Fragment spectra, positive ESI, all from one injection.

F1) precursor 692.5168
[551.5004, 100.0] "C35H67O4+"
[577.5267, 17.1]
[692.5175, 54.4] "precursor"
Result: Composition C37H75NO8P+; not identified further. Likely class: Glycerophospholipids. It comes off at 6.7 min.

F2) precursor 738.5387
[203.1875, 1.8]
[269.2255, 2.3] "C20H29+"
[280.3013, 2.1] "C19H38N+"
[361.2722, 33.7] "C23H37O3+"
[378.2807, 20.8] "C26H36NO+"
[452.3147, 3.6] "C22H47NO6P+"
[484.2758, 6.3]
[580.5505, 2.5]
[597.4939, 1.8]
[597.5386, 5.5] "C37H74O3P+"
[720.5444, 2.8]
[738.5405, 100.0] "precursor"
Result: C42H77NO7P+; most likely C42H76NO7P as [M+H]+. No structure assigned. Likely class: Glycerophospholipids. It comes off at 6.9 min.

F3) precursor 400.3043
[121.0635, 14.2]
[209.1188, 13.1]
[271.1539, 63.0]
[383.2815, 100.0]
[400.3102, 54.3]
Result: Not annotated. It comes off at 5.5 min.

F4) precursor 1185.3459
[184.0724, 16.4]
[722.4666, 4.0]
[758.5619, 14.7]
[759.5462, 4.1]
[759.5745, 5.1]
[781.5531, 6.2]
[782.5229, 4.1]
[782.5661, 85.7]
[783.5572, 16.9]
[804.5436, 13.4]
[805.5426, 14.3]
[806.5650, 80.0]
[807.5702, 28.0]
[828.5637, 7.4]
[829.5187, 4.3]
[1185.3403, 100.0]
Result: Unknown. It comes off at 6.1 min.

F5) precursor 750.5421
[364.2609, 19.9] "C18H39NO4P+"
[387.2898, 50.1] "C25H39O3+"
[510.2972, 3.5] "C27H45NO6P+"
[609.5224, 36.2]
[750.5429, 100.0] "precursor"
Result: C43H77NO7P+; most likely C43H76NO7P as [M+H]+. No structure assigned. Likely class: Glycerophospholipids. It comes off at 6.7 min.

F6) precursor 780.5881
[184.0736, 56.9] "C5H15NO4P+"
[608.5698, 7.9]
[611.5358, 4.1]
[639.5345, 100.0]
Result: Level 4: C45H83NO7P+. It comes off at 6.8 min.

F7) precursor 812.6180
[184.0732, 100.0] "C5H15NO4P+"
[185.0766, 50.7]
[186.0778, 46.2]
[187.0810, 10.6]
[627.5381, 30.0]
[671.4963, 26.2]
[753.4747, 10.8]
[769.4640, 6.8]
[769.4869, 5.1]
Result: phosphatidylcholine; PC 38:3; C46H86NO8P; [M+H]+. It comes off at 6.3 min.

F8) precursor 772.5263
[184.0725, 55.6] "C5H15NO4P+"
[185.0771, 14.6]
[186.0776, 5.8]
[385.2754, 100.0] "C25H37O3+"
[388.2622, 45.1]
[604.5460, 4.9] "C42H70NO+"
[631.5066, 28.6]
Result: Composition C45H75NO7P+; not identified further. Likely class: Glycerophospholipids. It comes off at 6.1 min.

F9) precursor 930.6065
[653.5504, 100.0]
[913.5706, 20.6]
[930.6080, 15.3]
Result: C49H89NO13P+; most likely C49H85O13P as [M+NH4]+. No structure assigned. Likely class: Glycerophospholipids. It comes off at 5.9 min.

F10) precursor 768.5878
[184.0723, 64.3] "C5H15NO4P+"
[577.5190, 19.1] "C37H69O4+"
[578.5219, 23.9]
[579.5252, 100.0]
[627.5337, 4.0] "C41H71O4+"
[751.5378, 11.1]
Result: Lipid: PC O-36:4 (C44H82NO7P, [M+H]+). It comes off at 5.8 min.

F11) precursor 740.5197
[313.2744, 11.8] "C19H37O3+"
[599.5032, 100.0] "C39H67O4+"
[740.5215, 53.7] "precursor"
Result: Composition C41H75NO8P+; not identified further. Likely class: Glycerophospholipids. It comes off at 6.4 min.

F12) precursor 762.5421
[184.0740, 29.9] "C5H15NO4P+"
[185.0760, 7.6]
[280.3033, 4.2]
[378.2775, 44.9]
[385.2752, 100.0] "C25H37O3+"
[508.2804, 5.1] "C27H43NO6P+"
[621.5286, 26.5] "C42H69O3+"
Result: Composition C44H77NO7P+; not identified further. Likely class: Glycerophospholipids. It comes off at 6.8 min.

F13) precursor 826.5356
[621.4940, 1.5]
[643.4642, 18.9]
[767.4583, 15.2] "C43H69NaO8P+ loss of C3H9N"
[826.5359, 100.0] "precursor"
Result: C46H78NNaO8P+; most likely C46H78NO8P as [M+Na]+. No structure assigned. Likely class: Glycerophospholipids. It comes off at 5.5 min.

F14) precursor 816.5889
[184.0724, 18.2] "C5H15NO4P+"
[675.5330, 24.2]
[758.5662, 4.7] "C46H79O6P+•"
[816.5850, 100.0] "precursor"
Result: Lipid: PC O-40:8 (C48H82NO7P, [M+H]+). Only the total of carbons and double bonds is known. It comes off at 6.5 min.

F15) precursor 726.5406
[292.2960, 3.2]
[337.2744, 51.3] "C21H37O3+"
[339.2869, 8.5]
[388.2647, 12.2] "C27H34NO+"
[390.2749, 27.5] "C20H41NO4P+"
[460.2796, 3.8] "C23H43NO6P+"
[585.5032, 2.6] "C35H70O4P+"
[585.5231, 15.2] "C39H69O3+"
[585.5515, 3.3]
[708.5443, 8.6]
[726.5440, 100.0] "precursor"
Result: Lipid PE O-36:4 (C41H76NO7P, [M+H]+); chains and positions are not fixed. It comes off at 6.8 min.

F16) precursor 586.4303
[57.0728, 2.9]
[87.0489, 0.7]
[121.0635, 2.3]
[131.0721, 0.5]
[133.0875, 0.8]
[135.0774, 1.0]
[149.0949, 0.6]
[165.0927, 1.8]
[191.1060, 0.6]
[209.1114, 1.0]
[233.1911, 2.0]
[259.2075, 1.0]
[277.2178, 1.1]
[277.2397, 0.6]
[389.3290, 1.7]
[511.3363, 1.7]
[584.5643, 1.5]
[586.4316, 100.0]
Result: Unassigned. It comes off at 5.9 min.

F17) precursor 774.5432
[184.0732, 3.1] "C5H15NO4P+"
[385.2736, 73.0]
[390.2768, 37.6]
[508.2815, 5.5] "C27H43NO6P+"
[633.5229, 22.3]
[756.5326, 3.1] "C45H75NO6P+ loss of H2O"
[774.5429, 100.0] "precursor"
Result: C45H77NO7P+; most likely C45H76NO7P as [M+H]+. No structure assigned. Likely class: Glycerophospholipids. It comes off at 6.6 min.

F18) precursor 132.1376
[58.0700, 2.3]
[86.0970, 28.1] "C5H12N+ loss of C2H6O"
[86.1044, 11.0]
[132.1388, 100.0] "precursor"
Result: C7H18NO+; most likely C7H17NO as [M+H]+. No structure assigned. Likely class: Organonitrogen compounds. It comes off at 5.6 min.

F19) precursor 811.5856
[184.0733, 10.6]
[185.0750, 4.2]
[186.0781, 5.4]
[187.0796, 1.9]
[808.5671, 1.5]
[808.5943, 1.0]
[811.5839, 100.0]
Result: No annotation. It comes off at 6.1 min.

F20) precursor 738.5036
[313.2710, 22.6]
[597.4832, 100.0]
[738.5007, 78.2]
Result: PE 36:5, C41H72NO8P, [M+H]+; phosphatidylethanolamine by its class-specific fragments. It comes off at 5.9 min.

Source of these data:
Species: Rattus norvegicus
Run details: treatment: 10 minutes exercise; material: isolated skeletal muscle mitochondria (gastrocnemius); method: positive mode; strain: low capacity runner (LCR)
Dataset: Metabolomics Workbench ST000671 - GNPS - LCR/HCR rat mitochondrial study
Repository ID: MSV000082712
